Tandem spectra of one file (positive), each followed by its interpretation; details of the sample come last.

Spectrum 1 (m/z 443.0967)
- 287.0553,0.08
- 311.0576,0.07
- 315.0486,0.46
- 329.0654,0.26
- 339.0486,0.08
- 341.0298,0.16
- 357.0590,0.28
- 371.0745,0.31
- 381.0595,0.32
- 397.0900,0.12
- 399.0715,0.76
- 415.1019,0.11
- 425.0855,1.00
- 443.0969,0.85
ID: C22H19O10+; most likely C22H18O10 as [M+H]+. No structure assigned. (p = 0.97). tR 186 s.
Peak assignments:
443.0969 C22H19O10+ precursor
425.0855 C22H17O9+ (H2O lost)
415.1019 C21H19O9+ (CO lost)
399.0715 C20H15O9+ (C2H4O lost)
397.0900 C21H17O8+ (CH2O2 lost)
381.0595 C20H13O8+ (C2H6O2 lost)
371.0745 C19H15O8+ (C3H4O2 lost)
357.0590 C18H13O8+ (C4H6O2 lost)
341.0298 C17H9O8+
339.0486 C18H11O7+
329.0654 C17H13O7+
315.0486 C16H11O7+
287.0553 C15H11O6+

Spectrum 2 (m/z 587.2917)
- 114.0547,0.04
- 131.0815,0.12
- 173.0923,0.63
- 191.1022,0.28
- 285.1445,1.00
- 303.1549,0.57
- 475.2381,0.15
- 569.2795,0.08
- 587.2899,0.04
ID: C26H43N4O11+; most likely C26H42N4O11 as [M+H]+. No structure assigned. (p = 0.96). tR 179 s.
Candidates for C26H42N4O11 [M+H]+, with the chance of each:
CC(=O)NC(CCCN(O)C(=O)C=C(C)CCOC(=O)C(CCCN(O)C(=O)C=C(C)CCO)NC(C)=O)C(=O)O (in silico) 22%
other 78%
Peak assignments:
587.2899 C26H43N4O11+ precursor
569.2795 C26H41N4O10+ (H2O lost)
475.2381 C20H35N4O9+
303.1549 C13H23N2O6+
285.1445 C13H21N2O5+
191.1022 C7H15N2O4+
173.0923 C7H13N2O3+
131.0815 C5H11N2O2+
114.0547 C5H8NO2+

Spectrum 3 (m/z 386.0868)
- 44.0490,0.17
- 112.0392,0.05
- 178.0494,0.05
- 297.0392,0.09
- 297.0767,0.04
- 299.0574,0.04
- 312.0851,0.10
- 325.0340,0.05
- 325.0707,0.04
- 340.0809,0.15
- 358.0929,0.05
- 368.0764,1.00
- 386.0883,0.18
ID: Tentative composition C19H16NO8+. (p = 0.56). tR 178 s.
Peak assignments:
386.0883 C19H16NO8+ precursor
368.0764 C19H14NO7+ (H2O lost)
358.0929 C18H16NO7+ (CO lost)
340.0809 C18H14NO6+ (CH2O2 lost)
325.0707 C18H13O6+ (CH3NO2 lost)
325.0340 C17H9O7+ (C2H7NO lost)
312.0851 C17H14NO5+ (C2H2O3 lost)
297.0767 C17H13O5+ (C2H3NO3 lost)
297.0392 C16H9O6+ (C3H7NO2 lost)
178.0494 C9H8NO3+
112.0392 C5H6NO2+
44.0490 C2H6N+

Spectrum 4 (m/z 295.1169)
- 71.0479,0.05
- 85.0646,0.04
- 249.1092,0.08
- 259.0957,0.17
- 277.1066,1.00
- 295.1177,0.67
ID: C15H19O6+; most likely C15H18O6 as [M+H]+. No structure assigned. (p = 0.95). tR 191 s.
Peak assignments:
295.1177 C15H19O6+ precursor
277.1066 C15H17O5+ (H2O lost)
259.0957 C15H15O4+ (2 H2O lost)
85.0646 C5H9O+
71.0479 C4H7O+

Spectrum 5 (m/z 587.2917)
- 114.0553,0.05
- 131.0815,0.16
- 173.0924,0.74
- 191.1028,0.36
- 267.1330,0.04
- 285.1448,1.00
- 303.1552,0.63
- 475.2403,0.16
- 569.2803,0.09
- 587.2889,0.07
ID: C26H43N4O11+; most likely C26H42N4O11 as [M+H]+. No structure assigned. (p = 0.96). tR 178 s.
Candidates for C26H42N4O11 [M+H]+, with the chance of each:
CC(=O)NC(CCCN(O)C(=O)C=C(C)CCOC(=O)C(CCCN(O)C(=O)C=C(C)CCO)NC(C)=O)C(=O)O (in silico) 22%
other 78%
Peak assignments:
587.2889 C26H43N4O11+ precursor
569.2803 C26H41N4O10+ (H2O lost)
303.1552 C13H23N2O6+
285.1448 C13H21N2O5+
267.1330 C13H19N2O4+
191.1028 C7H15N2O4+
173.0924 C7H13N2O3+
131.0815 C5H11N2O2+
114.0553 C5H8NO2+

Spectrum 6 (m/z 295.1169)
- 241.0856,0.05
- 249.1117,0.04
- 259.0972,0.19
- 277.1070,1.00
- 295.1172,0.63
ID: C15H19O6+; most likely C15H18O6 as [M+H]+. No structure assigned. (p = 0.96). tR 189 s.
Peak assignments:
295.1172 C15H19O6+ precursor
277.1070 C15H17O5+ (H2O lost)
259.0972 C15H15O4+ (2 H2O lost)
249.1117 C14H17O4+ (CH2O2 lost)
241.0856 C15H13O3+ (3 H2O lost)

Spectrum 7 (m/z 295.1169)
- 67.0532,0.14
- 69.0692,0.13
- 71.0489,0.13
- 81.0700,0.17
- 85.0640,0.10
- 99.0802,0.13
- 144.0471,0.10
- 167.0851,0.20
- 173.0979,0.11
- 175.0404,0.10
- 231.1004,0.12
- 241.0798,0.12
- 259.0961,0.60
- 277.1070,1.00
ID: C15H19O6+; most likely C15H18O6 as [M+H]+. No structure assigned. (p = 0.94). tR 193 s.
Peak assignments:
277.1070 C15H17O5+ (H2O lost)
259.0961 C15H15O4+ (2 H2O lost)
231.1004 C14H15O3+ (CH2O2 + H2O lost)
167.0851 C13H11+
99.0802 C6H11O+
85.0640 C5H9O+
81.0700 C6H9+
71.0489 C4H7O+
69.0692 C5H9+
67.0532 C5H7+

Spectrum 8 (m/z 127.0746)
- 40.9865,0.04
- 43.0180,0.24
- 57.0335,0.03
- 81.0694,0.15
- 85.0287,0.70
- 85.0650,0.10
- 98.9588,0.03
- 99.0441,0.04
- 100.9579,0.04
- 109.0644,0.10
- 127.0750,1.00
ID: The ion is C7H11O2+. (p = 1.00). tR 182 s.
Peak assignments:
127.0750 C7H11O2+ precursor
109.0644 C7H9O+ (H2O lost)
99.0441 C5H7O2+ (C2H4 lost)
85.0650 C5H9O+ (C2H2O lost)
85.0287 C4H5O2+ (C3H6 lost)
81.0694 C6H9+ (CH2O2 lost)
57.0335 C3H5O+ (C4H6O lost)
43.0180 C2H3O+ (C5H8O lost)

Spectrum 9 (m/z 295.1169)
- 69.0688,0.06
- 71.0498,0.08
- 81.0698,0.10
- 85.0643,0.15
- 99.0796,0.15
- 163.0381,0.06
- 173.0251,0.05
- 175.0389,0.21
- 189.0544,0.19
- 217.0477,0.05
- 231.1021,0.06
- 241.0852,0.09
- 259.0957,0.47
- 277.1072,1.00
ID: C15H19O6+; most likely C15H18O6 as [M+H]+. No structure assigned. (p = 0.97). tR 188 s.
Peak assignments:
277.1072 C15H17O5+ (H2O lost)
259.0957 C15H15O4+ (2 H2O lost)
241.0852 C15H13O3+ (3 H2O lost)
231.1021 C14H15O3+ (CH2O2 + H2O lost)
217.0477 C12H9O4+ (C3H10O2 lost)
189.0544 C11H9O3+
175.0389 C10H7O3+
163.0381 C9H7O3+
99.0796 C6H11O+
85.0643 C5H9O+
81.0698 C6H9+
71.0498 C4H7O+
69.0688 C5H9+

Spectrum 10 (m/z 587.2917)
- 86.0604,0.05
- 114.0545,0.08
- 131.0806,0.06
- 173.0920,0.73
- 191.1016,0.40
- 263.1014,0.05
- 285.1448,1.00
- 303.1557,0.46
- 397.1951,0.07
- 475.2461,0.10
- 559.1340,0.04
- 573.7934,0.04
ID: C26H43N4O11+; most likely C26H42N4O11 as [M+H]+. No structure assigned. (p = 0.94). tR 185 s.
Candidates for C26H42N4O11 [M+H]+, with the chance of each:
CC(=O)NC(CCCN(O)C(=O)C=C(C)CCOC(=O)C(CCCN(O)C(=O)C=C(C)CCO)NC(C)=O)C(=O)O (in silico) 22%
other 78%
Peak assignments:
397.1951 C19H29N2O7+
303.1557 C13H23N2O6+
285.1448 C13H21N2O5+
263.1014 C13H15N2O4+
191.1016 C7H15N2O4+
173.0920 C7H13N2O3+
131.0806 C5H11N2O2+
114.0545 C5H8NO2+
86.0604 C4H8NO+

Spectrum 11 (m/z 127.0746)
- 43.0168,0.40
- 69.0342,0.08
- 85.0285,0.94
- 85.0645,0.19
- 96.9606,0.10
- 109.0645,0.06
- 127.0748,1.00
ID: The ion is C7H11O2+. (p = 1.00). tR 183 s.
Peak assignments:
127.0748 C7H11O2+ precursor
109.0645 C7H9O+ (H2O lost)
85.0645 C5H9O+ (C2H2O lost)
85.0285 C4H5O2+ (C3H6 lost)
69.0342 C4H5O+ (C3H6O lost)
43.0168 C2H3O+ (C5H8O lost)

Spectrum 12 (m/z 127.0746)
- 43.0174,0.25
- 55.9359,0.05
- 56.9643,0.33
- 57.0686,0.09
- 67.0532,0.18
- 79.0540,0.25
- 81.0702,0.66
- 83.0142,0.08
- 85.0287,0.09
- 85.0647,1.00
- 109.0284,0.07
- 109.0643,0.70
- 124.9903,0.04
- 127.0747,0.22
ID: The ion is C7H11O2+. (p = 1.00). tR 176 s.
Peak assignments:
127.0747 C7H11O2+ precursor
109.0643 C7H9O+ (H2O lost)
85.0647 C5H9O+ (C2H2O lost)
85.0287 C4H5O2+ (C3H6 lost)
81.0702 C6H9+ (CH2O2 lost)
79.0540 C6H7+ (CH4O2 lost)
67.0532 C5H7+ (C2H4O2 lost)
43.0174 C2H3O+ (C5H8O lost)

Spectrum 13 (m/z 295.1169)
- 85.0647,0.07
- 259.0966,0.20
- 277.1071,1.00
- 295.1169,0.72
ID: C15H19O6+; most likely C15H18O6 as [M+H]+. No structure assigned. (p = 0.96). tR 188 s.
Peak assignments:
295.1169 C15H19O6+ precursor
277.1071 C15H17O5+ (H2O lost)
259.0966 C15H15O4+ (2 H2O lost)
85.0647 C5H9O+

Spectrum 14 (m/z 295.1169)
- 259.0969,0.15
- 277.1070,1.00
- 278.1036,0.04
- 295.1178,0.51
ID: C15H19O6+; most likely C15H18O6 as [M+H]+. No structure assigned. (p = 0.94). tR 193 s.
Peak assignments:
295.1178 C15H19O6+ precursor
277.1070 C15H17O5+ (H2O lost)
259.0969 C15H15O4+ (2 H2O lost)

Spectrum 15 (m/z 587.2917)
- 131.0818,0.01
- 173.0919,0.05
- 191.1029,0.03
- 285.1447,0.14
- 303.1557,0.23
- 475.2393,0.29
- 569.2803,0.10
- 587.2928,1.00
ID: C26H43N4O11+; most likely C26H42N4O11 as [M+H]+. No structure assigned. (p = 0.95). tR 180 s.
Candidates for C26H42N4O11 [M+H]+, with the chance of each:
CC(=O)NC(CCCN(O)C(=O)C=C(C)CCOC(=O)C(CCCN(O)C(=O)C=C(C)CCO)NC(C)=O)C(=O)O (in silico) 21%
other 79%
Peak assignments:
587.2928 C26H43N4O11+ precursor
569.2803 C26H41N4O10+ (H2O lost)
475.2393 C20H35N4O9+
303.1557 C13H23N2O6+
285.1447 C13H21N2O5+
191.1029 C7H15N2O4+
173.0919 C7H13N2O3+
131.0818 C5H11N2O2+

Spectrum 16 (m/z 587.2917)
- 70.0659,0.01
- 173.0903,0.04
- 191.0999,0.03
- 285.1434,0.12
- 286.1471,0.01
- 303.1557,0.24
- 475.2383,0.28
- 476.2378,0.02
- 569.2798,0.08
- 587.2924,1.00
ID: C26H43N4O11+; most likely C26H42N4O11 as [M+H]+. No structure assigned. (p = 0.91). tR 182 s.
Candidates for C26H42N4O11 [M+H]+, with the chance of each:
CC(=O)NC(CCCN(O)C(=O)C=C(C)CCOC(=O)C(CCCN(O)C(=O)C=C(C)CCO)NC(C)=O)C(=O)O (in silico) 22%
other 78%
Peak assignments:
587.2924 C26H43N4O11+ precursor
569.2798 C26H41N4O10+ (H2O lost)
476.2378 C24H34N3O7+
475.2383 C20H35N4O9+
303.1557 C13H23N2O6+
285.1434 C13H21N2O5+
70.0659 C4H8N+

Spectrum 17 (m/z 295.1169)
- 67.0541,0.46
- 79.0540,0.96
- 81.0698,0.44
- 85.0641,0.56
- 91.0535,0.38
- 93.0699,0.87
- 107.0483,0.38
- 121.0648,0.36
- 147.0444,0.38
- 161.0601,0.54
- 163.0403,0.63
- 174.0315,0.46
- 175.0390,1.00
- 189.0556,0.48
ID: C15H19O6+; most likely C15H18O6 as [M+H]+. No structure assigned. (p = 0.93). tR 189 s.
Peak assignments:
175.0390 C10H7O3+
174.0315 C10H6O3+•
161.0601 C10H9O2+
147.0444 C9H7O2+
121.0648 C8H9O+
107.0483 C7H7O+
93.0699 C7H9+
91.0535 C7H7+
85.0641 C5H9O+
81.0698 C6H9+
79.0540 C6H7+
67.0541 C5H7+

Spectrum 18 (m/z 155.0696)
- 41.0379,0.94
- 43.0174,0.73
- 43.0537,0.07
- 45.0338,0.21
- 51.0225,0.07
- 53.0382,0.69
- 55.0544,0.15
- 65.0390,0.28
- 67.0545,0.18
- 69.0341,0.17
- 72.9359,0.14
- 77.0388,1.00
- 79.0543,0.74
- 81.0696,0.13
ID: C8H11O3+; most likely C8H10O3 as [M+H]+. No structure assigned. (p = 0.89). tR 176 s.
Peak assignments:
81.0696 C6H9+ (C2H2O3 lost)
79.0543 C6H7+ (C2H4O3 lost)
77.0388 C6H5+ (C2H6O3 lost)
69.0341 C4H5O+ (C4H6O2 lost)
67.0545 C5H7+ (C3H4O3 lost)
65.0390 C5H5+ (C3H6O3 lost)
55.0544 C4H7+
53.0382 C4H5+
51.0225 C4H3+
45.0338 C2H5O+
43.0537 C3H7+
43.0174 C2H3O+
41.0379 C3H5+

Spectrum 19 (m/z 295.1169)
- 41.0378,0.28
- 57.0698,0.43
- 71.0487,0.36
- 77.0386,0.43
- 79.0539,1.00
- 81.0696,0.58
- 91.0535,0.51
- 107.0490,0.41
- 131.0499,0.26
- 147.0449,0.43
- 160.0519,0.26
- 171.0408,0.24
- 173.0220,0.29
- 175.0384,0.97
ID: C15H19O6+; most likely C15H18O6 as [M+H]+. No structure assigned. (p = 0.91). tR 187 s.
Peak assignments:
175.0384 C10H7O3+
160.0519 C10H8O2+•
131.0499 C9H7O+
107.0490 C7H7O+
91.0535 C7H7+
81.0696 C6H9+
79.0539 C6H7+
77.0386 C6H5+
71.0487 C4H7O+
57.0698 C4H9+
41.0378 C3H5+

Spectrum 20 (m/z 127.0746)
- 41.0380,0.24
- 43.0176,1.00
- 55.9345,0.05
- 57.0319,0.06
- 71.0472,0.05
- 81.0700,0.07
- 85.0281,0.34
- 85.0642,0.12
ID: C7H11O2+; most likely C7H10O2 as [M+H]+. No structure assigned. (p = 0.91). tR 182 s.
Candidates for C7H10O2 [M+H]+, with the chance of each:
4-hydroxyhepta-3,5-dien-2-one, CC=CC(O)=CC(C)=O 15%
2,6-dimethyl-2,3-dihydropyran-4-one, CC1=CC(=O)CC(C)O1 10%
1-cyclopropylbutane-1,3-dione, CC(=O)CC(=O)C1CC1 5%
2,5-dimethyl-2,3-dihydropyran-4-one, CC1=COC(C)CC1=O 5%
other 65%
Peak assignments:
85.0642 C5H9O+ (C2H2O lost)
85.0281 C4H5O2+ (C3H6 lost)
81.0700 C6H9+ (CH2O2 lost)
43.0176 C2H3O+ (C5H8O lost)
41.0380 C3H5+ (C4H6O2 lost)

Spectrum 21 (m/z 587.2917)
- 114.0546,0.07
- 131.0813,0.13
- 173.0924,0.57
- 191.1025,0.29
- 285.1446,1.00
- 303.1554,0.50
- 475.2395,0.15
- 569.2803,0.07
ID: C26H43N4O11+; most likely C26H42N4O11 as [M+H]+. No structure assigned. (p = 0.96). tR 180 s.
Candidates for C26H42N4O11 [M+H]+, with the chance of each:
CC(=O)NC(CCCN(O)C(=O)C=C(C)CCOC(=O)C(CCCN(O)C(=O)C=C(C)CCO)NC(C)=O)C(=O)O (in silico) 22%
other 78%
Peak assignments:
569.2803 C26H41N4O10+ (H2O lost)
303.1554 C13H23N2O6+
285.1446 C13H21N2O5+
191.1025 C7H15N2O4+
173.0924 C7H13N2O3+
131.0813 C5H11N2O2+
114.0546 C5H8NO2+

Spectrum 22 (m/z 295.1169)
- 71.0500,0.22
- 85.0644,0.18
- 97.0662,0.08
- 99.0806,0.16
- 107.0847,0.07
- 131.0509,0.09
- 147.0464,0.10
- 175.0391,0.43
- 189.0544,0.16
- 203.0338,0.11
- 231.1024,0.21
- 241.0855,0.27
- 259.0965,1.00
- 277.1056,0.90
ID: C15H19O6+; most likely C15H18O6 as [M+H]+. No structure assigned. (p = 0.95). tR 189 s.
Peak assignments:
277.1056 C15H17O5+ (H2O lost)
259.0965 C15H15O4+ (2 H2O lost)
241.0855 C15H13O3+ (3 H2O lost)
231.1024 C14H15O3+ (CH2O2 + H2O lost)
189.0544 C11H9O3+
175.0391 C10H7O3+
107.0847 C8H11+
99.0806 C6H11O+
85.0644 C5H9O+
71.0500 C4H7O+

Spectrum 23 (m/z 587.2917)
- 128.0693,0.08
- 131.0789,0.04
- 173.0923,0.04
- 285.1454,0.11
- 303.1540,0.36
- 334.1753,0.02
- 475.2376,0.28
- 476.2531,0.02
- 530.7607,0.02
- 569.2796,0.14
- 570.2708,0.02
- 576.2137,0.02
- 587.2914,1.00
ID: C26H43N4O11+; most likely C26H42N4O11 as [M+H]+. No structure assigned. (p = 0.92). tR 185 s.
Candidates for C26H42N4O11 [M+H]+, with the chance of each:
CC(=O)NC(CCCN(O)C(=O)C=C(C)CCOC(=O)C(CCCN(O)C(=O)C=C(C)CCO)NC(C)=O)C(=O)O (in silico) 21%
other 79%
Peak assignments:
587.2914 C26H43N4O11+ precursor
569.2796 C26H41N4O10+ (H2O lost)
475.2376 C20H35N4O9+
334.1753 C17H24N3O4+
303.1540 C13H23N2O6+
285.1454 C13H21N2O5+
173.0923 C7H13N2O3+

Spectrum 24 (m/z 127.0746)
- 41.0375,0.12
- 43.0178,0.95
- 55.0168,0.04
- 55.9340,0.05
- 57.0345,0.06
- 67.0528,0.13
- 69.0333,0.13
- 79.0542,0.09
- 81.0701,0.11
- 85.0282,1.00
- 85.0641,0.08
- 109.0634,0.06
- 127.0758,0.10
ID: C7H11O2+; most likely C7H10O2 as [M+H]+. No structure assigned. (p = 0.93). tR 184 s.
Candidates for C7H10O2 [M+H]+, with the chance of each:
4-hydroxyhepta-3,5-dien-2-one, CC=CC(O)=CC(C)=O 15%
2,6-dimethyl-2,3-dihydropyran-4-one, CC1=CC(=O)CC(C)O1 10%
1-cyclopropylbutane-1,3-dione, CC(=O)CC(=O)C1CC1 5%
2,5-dimethyl-2,3-dihydropyran-4-one, CC1=COC(C)CC1=O 5%
other 65%
Peak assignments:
127.0758 C7H11O2+ precursor
85.0641 C5H9O+ (C2H2O lost)
85.0282 C4H5O2+ (C3H6 lost)
81.0701 C6H9+ (CH2O2 lost)
79.0542 C6H7+ (CH4O2 lost)
69.0333 C4H5O+ (C3H6O lost)
55.0168 C3H3O+ (C4H8O lost)
43.0178 C2H3O+ (C5H8O lost)
41.0375 C3H5+ (C4H6O2 lost)

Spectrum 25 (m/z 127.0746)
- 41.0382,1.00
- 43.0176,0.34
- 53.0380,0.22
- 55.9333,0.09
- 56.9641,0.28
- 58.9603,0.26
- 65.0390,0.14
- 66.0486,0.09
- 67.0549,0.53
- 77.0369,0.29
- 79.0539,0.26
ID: The ion is C7H11O2+. (p = 0.99). tR 176 s.
Peak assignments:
79.0539 C6H7+ (CH4O2 lost)
67.0549 C5H7+ (C2H4O2 lost)
65.0390 C5H5+ (C2H6O2 lost)
53.0380 C4H5+ (C3H6O2 lost)
43.0176 C2H3O+ (C5H8O lost)
41.0382 C3H5+ (C4H6O2 lost)

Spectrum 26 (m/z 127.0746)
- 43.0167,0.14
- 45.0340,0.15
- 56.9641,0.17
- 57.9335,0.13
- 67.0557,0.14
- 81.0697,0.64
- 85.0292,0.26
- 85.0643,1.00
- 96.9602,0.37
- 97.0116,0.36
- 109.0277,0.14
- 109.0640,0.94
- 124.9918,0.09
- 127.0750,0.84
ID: C7H11O2+; most likely C7H10O2 as [M+H]+. No structure assigned. (p = 0.90). tR 179 s.
Peak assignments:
127.0750 C7H11O2+ precursor
109.0640 C7H9O+ (H2O lost)
85.0643 C5H9O+ (C2H2O lost)
85.0292 C4H5O2+ (C3H6 lost)
81.0697 C6H9+ (CH2O2 lost)
45.0340 C2H5O+ (C5H6O lost)
43.0167 C2H3O+ (C5H8O lost)

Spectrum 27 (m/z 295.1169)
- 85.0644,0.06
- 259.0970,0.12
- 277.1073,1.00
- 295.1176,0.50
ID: C15H19O6+; most likely C15H18O6 as [M+H]+. No structure assigned. (p = 0.96). tR 187 s.
Peak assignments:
295.1176 C15H19O6+ precursor
277.1073 C15H17O5+ (H2O lost)
259.0970 C15H15O4+ (2 H2O lost)
85.0644 C5H9O+

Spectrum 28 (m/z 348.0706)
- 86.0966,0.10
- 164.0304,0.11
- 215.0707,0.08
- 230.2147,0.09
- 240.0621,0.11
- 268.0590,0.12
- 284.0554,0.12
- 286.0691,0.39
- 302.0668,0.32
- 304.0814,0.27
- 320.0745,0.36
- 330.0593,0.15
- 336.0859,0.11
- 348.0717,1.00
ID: Tentative composition C16H14NO8+. (p = 0.58). tR 195 s.
Peak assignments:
348.0717 C16H14NO8+ precursor
330.0593 C16H12NO7+ (H2O lost)
320.0745 C15H14NO7+ (CO lost)
304.0814 C15H14NO6+ (CO2 lost)
302.0668 C15H12NO6+ (CH2O2 lost)
286.0691 C15H12NO5+ (CH2O3 lost)
284.0554 C15H10NO5+ (CH2O2 + H2O lost)
268.0590 C15H10NO4+ (CH4O4 lost)
215.0707 C13H11O3+

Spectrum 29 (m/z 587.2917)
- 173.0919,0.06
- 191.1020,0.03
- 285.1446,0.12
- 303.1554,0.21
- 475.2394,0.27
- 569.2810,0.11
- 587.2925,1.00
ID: C26H43N4O11+; most likely C26H42N4O11 as [M+H]+. No structure assigned. (p = 0.95). tR 178 s.
Candidates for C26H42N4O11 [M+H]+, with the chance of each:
CC(=O)NC(CCCN(O)C(=O)C=C(C)CCOC(=O)C(CCCN(O)C(=O)C=C(C)CCO)NC(C)=O)C(=O)O (in silico) 21%
other 79%
Peak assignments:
587.2925 C26H43N4O11+ precursor
569.2810 C26H41N4O10+ (H2O lost)
303.1554 C13H23N2O6+
285.1446 C13H21N2O5+
191.1020 C7H15N2O4+
173.0919 C7H13N2O3+

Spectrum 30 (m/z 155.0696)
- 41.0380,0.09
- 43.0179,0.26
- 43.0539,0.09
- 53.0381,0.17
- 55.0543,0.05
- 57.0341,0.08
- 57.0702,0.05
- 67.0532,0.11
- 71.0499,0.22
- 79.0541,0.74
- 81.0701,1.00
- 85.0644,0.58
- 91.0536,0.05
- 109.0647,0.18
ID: C8H11O3+; most likely C8H10O3 as [M+H]+. No structure assigned. (p = 0.72). tR 176 s.
Peak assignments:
109.0647 C7H9O+ (CH2O2 lost)
91.0536 C7H7+ (CH2O2 + H2O lost)
85.0644 C5H9O+ (C3H2O2 lost)
81.0701 C6H9+ (C2H2O3 lost)
79.0541 C6H7+ (C2H4O3 lost)
71.0499 C4H7O+ (C4H4O2 lost)
67.0532 C5H7+ (C3H4O3 lost)
57.0702 C4H9+ (C4H2O3 lost)
57.0341 C3H5O+ (C5H6O2 lost)
55.0543 C4H7+
53.0381 C4H5+
43.0539 C3H7+
43.0179 C2H3O+
41.0380 C3H5+

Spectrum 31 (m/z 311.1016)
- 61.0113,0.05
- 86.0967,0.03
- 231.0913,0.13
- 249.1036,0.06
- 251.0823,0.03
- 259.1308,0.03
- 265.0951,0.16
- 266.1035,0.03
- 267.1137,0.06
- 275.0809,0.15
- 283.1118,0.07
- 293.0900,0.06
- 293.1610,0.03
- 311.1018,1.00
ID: C17H15N2O4+; most likely C17H14N2O4 as [M+H]+. No structure assigned. (p = 0.83). tR 184 s.
Peak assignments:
311.1018 C17H15N2O4+ precursor
293.0900 C17H13N2O3+ (H2O lost)
275.0809 C17H11N2O2+ (2 H2O lost)
267.1137 C16H15N2O2+ (CO2 lost)
266.1035 C16H14N2O2+•
265.0951 C16H13N2O2+ (CH2O2 lost)
251.0823 C15H11N2O2+ (C2H4O2 lost)
231.0913 C16H11N2+ (CH4O4 lost)

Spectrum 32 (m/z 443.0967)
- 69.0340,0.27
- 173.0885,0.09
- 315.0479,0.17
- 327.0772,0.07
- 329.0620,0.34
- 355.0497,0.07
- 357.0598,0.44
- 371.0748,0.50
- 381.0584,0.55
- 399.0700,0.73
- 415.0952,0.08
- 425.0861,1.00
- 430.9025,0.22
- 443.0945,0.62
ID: C22H19O10+; most likely C22H18O10 as [M+H]+. No structure assigned. (p = 0.95). tR 188 s.
Peak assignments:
443.0945 C22H19O10+ precursor
425.0861 C22H17O9+ (H2O lost)
399.0700 C20H15O9+ (C2H4O lost)
381.0584 C20H13O8+ (C2H6O2 lost)
371.0748 C19H15O8+ (C3H4O2 lost)
357.0598 C18H13O8+ (C4H6O2 lost)
315.0479 C16H11O7+
69.0340 C4H5O+

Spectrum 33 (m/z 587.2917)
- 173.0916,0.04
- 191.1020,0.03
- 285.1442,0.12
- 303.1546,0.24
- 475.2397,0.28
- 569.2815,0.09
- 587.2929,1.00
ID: C26H43N4O11+; most likely C26H42N4O11 as [M+H]+. No structure assigned. (p = 0.95). tR 179 s.
Candidates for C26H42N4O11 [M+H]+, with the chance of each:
CC(=O)NC(CCCN(O)C(=O)C=C(C)CCOC(=O)C(CCCN(O)C(=O)C=C(C)CCO)NC(C)=O)C(=O)O (in silico) 21%
other 79%
Peak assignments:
587.2929 C26H43N4O11+ precursor
569.2815 C26H41N4O10+ (H2O lost)
303.1546 C13H23N2O6+
285.1442 C13H21N2O5+
191.1020 C7H15N2O4+
173.0916 C7H13N2O3+

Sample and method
Sample origin: Penicillium atrosanguineum
Acquired on: 6545 Q-TOF LC/MS
Preparation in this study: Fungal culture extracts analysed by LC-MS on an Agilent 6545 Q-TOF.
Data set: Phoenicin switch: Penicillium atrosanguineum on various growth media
